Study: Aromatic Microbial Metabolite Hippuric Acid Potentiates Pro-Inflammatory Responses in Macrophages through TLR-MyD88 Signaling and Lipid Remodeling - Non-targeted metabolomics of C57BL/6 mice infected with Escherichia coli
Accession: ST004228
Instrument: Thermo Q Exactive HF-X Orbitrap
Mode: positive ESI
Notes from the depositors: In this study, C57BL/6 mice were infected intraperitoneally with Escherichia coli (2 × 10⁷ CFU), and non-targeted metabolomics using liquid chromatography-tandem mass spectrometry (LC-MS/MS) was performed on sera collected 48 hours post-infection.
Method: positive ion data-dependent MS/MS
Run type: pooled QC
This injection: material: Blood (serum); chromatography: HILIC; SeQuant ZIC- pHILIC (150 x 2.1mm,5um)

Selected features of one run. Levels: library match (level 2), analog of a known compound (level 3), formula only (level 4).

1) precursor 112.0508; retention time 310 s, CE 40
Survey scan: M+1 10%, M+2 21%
strong (>30%): 112.0508 [C4H6N3O+ (precursor)]
medium (5-30%): 70.0655 95.0244 [C4H3N2O+ (NH3 lost)] 95.0606
weak (<5%): 53.9100 69.0450 [C3H5N2+ (HNCO lost)] 94.0397 [C4H4N3+ (H2O lost)]
Call: The ion is C4H6N3O+. Class: Diazines. May be an in-source fragment. Estimated probability 1.00.

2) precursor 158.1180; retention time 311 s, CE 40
strong (>30%): 158.1180 [C8H16NO2+ (precursor)]
medium (5-30%): 57.0704 [C4H9+ (C4H7NO2 lost)] 58.0655 [C3H8N+ (C5H8O2 lost)] 72.0810 [C4H10N+ (C4H6O2 lost)] 75.9355 98.0967 [C6H12N+ (C2H4O2 lost)] 102.0917 [C5H12NO+ (C3H4O lost)] 111.0814 [C7H11O+ (CH5NO lost)] 112.0763 [C6H10NO+ (C2H6O lost)] 114.0917 [C6H12NO+ (C2H4O lost)] 114.1111 116.9624 134.9727
weak (<5%): 70.0652 [C4H8N+ (C4H8O2 lost)]
Call: The ion is C8H16NO2+. Estimated probability 0.98.

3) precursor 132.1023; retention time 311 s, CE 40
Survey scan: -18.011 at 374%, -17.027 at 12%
strong (>30%): 132.1022 [C6H14NO2+ (precursor)]
medium (5-30%): 58.0654 [C3H8N+ (C3H6O2 lost)] 59.0734
weak (<5%): 59.0764 72.0805 [C4H10N+ (C2H4O2 lost)] 88.0758 [C4H10NO+ (C2H4O lost)] 104.0578
Call: The ion is C6H14NO2+. Estimated probability 1.00.

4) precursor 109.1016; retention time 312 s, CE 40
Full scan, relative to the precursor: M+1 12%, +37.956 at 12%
strong (>30%): 67.0546 [C5H7+ (C3H6 lost)] 81.0700 [C6H9+ (C2H4 lost)] 109.1016 [C8H13+ (precursor)]
medium (5-30%): 55.0548 [C4H7+ (C4H6 lost)] 79.0540 [C6H7+ (C2H6 lost)] 90.1089
Call: The ion is C8H13+. May be an in-source fragment. Estimated probability 1.00.

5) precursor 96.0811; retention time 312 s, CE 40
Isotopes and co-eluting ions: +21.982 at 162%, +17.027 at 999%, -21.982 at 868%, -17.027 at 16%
strong (>30%): 96.0811 [C6H10N+ (precursor)]
medium (5-30%): 79.0545 [C6H7+ (NH3 lost)] 81.0574
weak (<5%): 80.0497 [C5H6N+ (CH4 lost)] 94.0653
Call: Ion C6H10N+, likely [M+H]+ of C6H9N; structure open. Estimated probability 0.94.
Chance of each structure for C6H9N [M+H]+: 2,5-Dimethyl-1H-pyrrole, Cc1ccc(C)[nH]1, p=17% | 2,4-dimethyl-1H-pyrrole, Cc1c[nH]c(C)c1, p=6% | 2,3-dimethyl-1H-pyrrole, Cc1cc[nH]c1C, p=5% | 3,4-dimethyl-1H-pyrrole, Cc1c[nH]cc1C, p=3% | none of these, p=69%

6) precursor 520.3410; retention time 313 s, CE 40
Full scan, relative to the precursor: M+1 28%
strong (>30%): 86.0968 [C5H12N+] 104.1073 [C5H14NO+] 184.0739 [C5H15NO4P+] 520.3431 [C26H51NO7P+ (precursor)]
medium (5-30%): 125.0000 [C2H6O4P+]
weak (<5%): 71.0732 92.8737 104.9512 174.9942 210.8598 231.8585 465.5712
Call: LPC 18:2, C26H50NO7P, [M+H]+; lysophosphatidylcholine by its class-specific fragments.

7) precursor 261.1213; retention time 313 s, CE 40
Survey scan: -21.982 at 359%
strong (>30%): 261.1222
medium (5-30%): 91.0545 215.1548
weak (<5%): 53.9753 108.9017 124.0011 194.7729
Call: Not annotated.

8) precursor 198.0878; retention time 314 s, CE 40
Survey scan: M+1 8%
strong (>30%): 110.0716 [C5H8N3+ histidine immonium] 156.0773 [C6H10N3O2+ (C2H2O lost)]
medium (5-30%): 152.0823 [C7H10N3O+ (CH2O2 lost)] 180.0772 [C8H10N3O2+ (H2O lost)] 198.0880 [C8H12N3O3+ (precursor)]
weak (<5%): 83.0605 95.0607 [C5H7N2+ (C3H5NO3 lost)]
Call: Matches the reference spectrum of N-Acetylhistidine. Formula C8H11N3O3, ion [M+H]+, structure CC(=O)NC(Cc1cnc[nH]1)C(=O)O. (Organic acids and derivatives / Carboxylic acids and derivatives)
